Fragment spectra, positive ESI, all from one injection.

{"title": "S1", "charge": "1+", "selected_ion_mz": 205.0974, "peaks": [[146.0597, 999, "C9H8NO+ (loss of C2H5NO)"], [118.0654, 773, "C8H8N+ (loss of C3H5NO2)"], [143.0736, 412], [170.0605, 350, "C11H8NO+ (loss of H2O + NH3)"], [144.0789, 331], [115.0565, 272], [132.0818, 244, "C9H10N+ (loss of C2H3NO2)"], [117.0563, 223], [105.0679, 210], [130.0648, 206, "C9H8N+ (loss of C2H5NO2)"], [142.0653, 187, "C10H8N+ (loss of CH5NO2)"], [147.0653, 169], [188.0700, 142, "C11H10NO2+ (loss of NH3)"], [159.0875, 128], [118.0409, 82], [171.0603, 81], [106.0744, 63], [159.0529, 60], [143.0350, 55], [160.0969, 53], [114.0290, 53], [160.0694, 53], [116.0564, 52], [170.0296, 50], [147.0425, 45], [131.0736, 44], [140.0544, 41], [145.0826, 41], [133.0633, 39], [98.9896, 36], [200.0915, 36]]}
Result: [M+H]+ of C11H12N2O2. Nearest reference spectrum Tryptophan, NC(Cc1c[nH]c2ccccc12)C(=O)O; the fit is partial, so an isomer is as likely. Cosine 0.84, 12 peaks. Observed at 40 s.

{"title": "S2", "charge": "1+", "selected_ion_mz": 532.2938, "peaks": [[255.2107, 999, "C19H27+"], [253.1957, 871], [335.2358, 483, "C24H31O+"], [460.2509, 409, "C26H38NO4S+ (loss of H8O4)"], [126.0196, 338, "C5H4NO3+"], [196.0274, 307, "C5H10NO5S+"], [271.2020, 203], [256.2174, 186], [227.1444, 185], [293.2251, 184], [199.1495, 157], [254.2001, 136], [283.2418, 135, "C21H31+"], [159.1174, 132, "C12H15+"], [208.0645, 128, "C7H14NO4S+"], [185.1346, 127, "C11H21S+"], [317.2305, 121], [213.1643, 117, "C16H21+"], [211.1429, 112], [173.1304, 110], [147.1181, 109, "C11H15+"], [336.2371, 107], [225.1649, 99], [294.2247, 95], [307.2381, 92], [183.1162, 89, "C14H15+"], [461.2292, 87], [161.1326, 85, "C12H17+"], [478.2578, 84], [353.2440, 80, "C24H33O2+"], [224.0578, 77, "C7H14NO5S+"], [209.1279, 76], [215.1813, 76, "C13H27S+"], [235.1466, 74, "C18H19+"], [239.1762, 68], [249.1633, 67, "C19H21+"]]}
Result: Likely formula C26H45NO8S ([M+H]+, ion C26H46NO8S+). Confidence 0.95. Observed at 242 s.

{"title": "S3", "charge": "1+", "selected_ion_mz": 817.5842, "peaks": [[355.2614, 999, "C24H35O2+"], [373.2716, 637, "C24H37O3+"], [356.2649, 261], [257.2259, 194, "C19H29+"], [255.2102, 147, "C19H27+"], [374.2752, 145], [203.1793, 94, "C15H23+"], [167.1069, 77, "C10H15O2+"], [337.2534, 54, "C24H33O+"], [285.2565, 47, "C21H33+"], [258.2299, 41], [169.0870, 37], [313.2498, 32], [179.1059, 31], [295.2425, 29], [391.2842, 28], [357.2672, 28], [201.1630, 27], [189.1645, 25], [256.2135, 25], [245.1543, 25], [375.2818, 22], [187.1470, 21], [273.1827, 21]]}
Result: Ion formula C48H81O10+; adduct and structure open. Confidence 1.00. Observed at 296 s.
Ranked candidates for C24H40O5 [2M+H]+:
- cholic acid, CC(CCC(=O)O)C1CCC2C3C(O)CC4CC(O)CCC4(C)C3CC(O)C12C 0.30
- something else 0.70

{"title": "S4", "charge": "1+", "selected_ion_mz": 391.2830, "peaks": [[255.2104, 999, "C19H27+"], [355.2613, 542, "C24H35O2+ (loss of 2 H2O)"], [257.2269, 442, "C19H29+"], [203.1786, 357, "C15H23+"], [147.1171, 312, "C11H15+"], [201.1624, 301, "C15H21+"], [161.1327, 297, "C12H17+"], [173.1321, 280, "C13H17+"], [133.1008, 271, "C10H13+"], [175.1484, 271, "C13H19+"], [121.1010, 259, "C9H13+"], [187.1478, 257, "C14H19+"], [189.1642, 257, "C14H21+"], [159.1165, 249, "C12H15+"], [213.1633, 244, "C16H21+"], [107.0850, 237, "C8H11+"], [149.1316, 209, "C11H17+"], [145.0995, 196, "C11H13+"], [167.1060, 193, "C10H15O2+"], [295.2411, 192, "C22H31+ (loss of C2H8O4)"], [256.2122, 179], [135.1176, 177, "C10H15+"], [179.1050, 176, "C11H15O2+"], [199.1473, 173, "C15H19+"], [119.0851, 163, "C9H11+"], [163.1466, 160, "C12H19+"], [109.1012, 159, "C8H13+"], [215.1792, 133, "C16H23+"], [185.1306, 123, "C14H17+"], [356.2699, 120], [95.0842, 118, "C7H11+"], [227.1801, 116, "C17H23+"], [191.1095, 101], [149.0949, 99, "C10H13O+"], [245.1523, 94, "C16H21O2+"], [373.2685, 93]]}
Result: Likely formula C24H38O4 ([M+H]+, ion C24H39O4+). Class: Steroids and steroid derivatives. Confidence 0.83. Observed at 298 s.
Ranked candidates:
- Haemulcholate, CC(C(O)CC(=O)O)C1CCC2C3C(O)CC4CC(O)CCC4(C)C3CCC12C as [M+H-H2O]+ 0.19
- CC(C(O)CC(=O)O)C1CCC2C3C(O)C=C4CCCCC4(C)C3CCC12C as [M+H]+ 0.09
- CC12CCC(O)CC1CC(O)C1C2CCC2(C)C1CCC2C1(C)CC1C(=O)O as [M+H]+ 0.04
- something else 0.68

{"title": "S5", "charge": "1+", "selected_ion_mz": 538.3861, "peaks": [[104.1062, 999, "C5H14NO+"], [184.0718, 984, "C5H15NO4P+"], [538.3881, 474, "C27H57NO7P+ (precursor)"], [124.9953, 210], [186.0749, 73], [181.0281, 68], [105.1087, 63], [104.0666, 61], [185.0828, 60], [199.0420, 42], [506.3727, 42], [258.1127, 39], [536.3157, 39], [377.2015, 35], [536.4182, 35], [228.1159, 34], [468.3252, 32], [154.0988, 31], [154.1682, 31], [345.2069, 31], [215.1307, 31], [210.1380, 31], [520.3868, 31], [536.4674, 30], [146.0781, 30], [253.0914, 30], [377.2367, 30], [113.0565, 29], [196.0730, 28], [465.1495, 28], [240.1081, 28], [507.2077, 28], [129.0884, 28], [250.1654, 28]]}
Result: lysophosphatidylcholine; LPC 19:0; C27H56NO7P; [M+H]+. Branching and the place of the chain on the backbone are not determined. Observed at 368 s.

{"title": "S6", "charge": "1+", "selected_ion_mz": 429.3698, "peaks": [[165.0907, 999, "C10H13O2+"], [158.9642, 253], [191.1077, 209, "C12H15O2+"], [177.0894, 205, "C11H13O2+"], [205.1194, 187], [163.1116, 174, "C11H15O+"], [149.0948, 116, "C10H13O+"], [219.1369, 115, "C14H19O2+"], [175.1125, 104, "C12H15O+"], [165.0586, 99], [226.9500, 91], [429.3747, 88, "C29H49O2+ (precursor)"], [233.1533, 84, "C15H21O2+"], [166.0925, 81], [201.1285, 79, "C14H17O+"], [137.0945, 77, "C9H13O+"], [177.1296, 69], [173.1344, 57], [192.1127, 54], [191.0751, 47], [178.0954, 46], [206.1282, 42], [145.0905, 42], [275.1956, 41], [215.1348, 40], [95.0853, 40], [204.1150, 38], [135.1137, 36], [247.1713, 36], [159.1156, 34], [261.1878, 32], [163.0757, 32], [150.0985, 32], [179.1035, 29], [189.1261, 29], [133.1010, 29]]}
Result: Ion formula C29H49O2+; adduct and structure open. Confidence 0.98. Observed at 529 s.
Ranked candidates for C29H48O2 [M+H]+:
- Cc1c(C)c2c(c(C)c1O)CCC(C)(C=CCC(C)CCCC(C)CCCC(C)C)O2 0.26
- something else 0.74

{"title": "S7", "charge": "1+", "selected_ion_mz": 648.6244, "peaks": [[264.2674, 999, "C18H34N+"], [265.2713, 217], [282.2766, 215, "C18H36NO+"], [252.2640, 91], [283.2832, 60], [226.9520, 53], [253.2724, 49], [266.2747, 24], [612.5897, 22], [247.2396, 22], [631.6203, 22], [158.9622, 21]]}
Result: ceramide; Cer 18:1;O2/24:1; C42H81NO3; [M+H]+. Observed at 689 s.

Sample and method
Source given for the study: animalia
Instrument: maXis
Preparation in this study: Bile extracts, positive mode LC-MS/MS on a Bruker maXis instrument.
Method: positive mode LC-MS/MS, maXis
Material: bile
Project: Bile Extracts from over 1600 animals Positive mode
Keywords: Bile Acids, Animals, Bile Salts
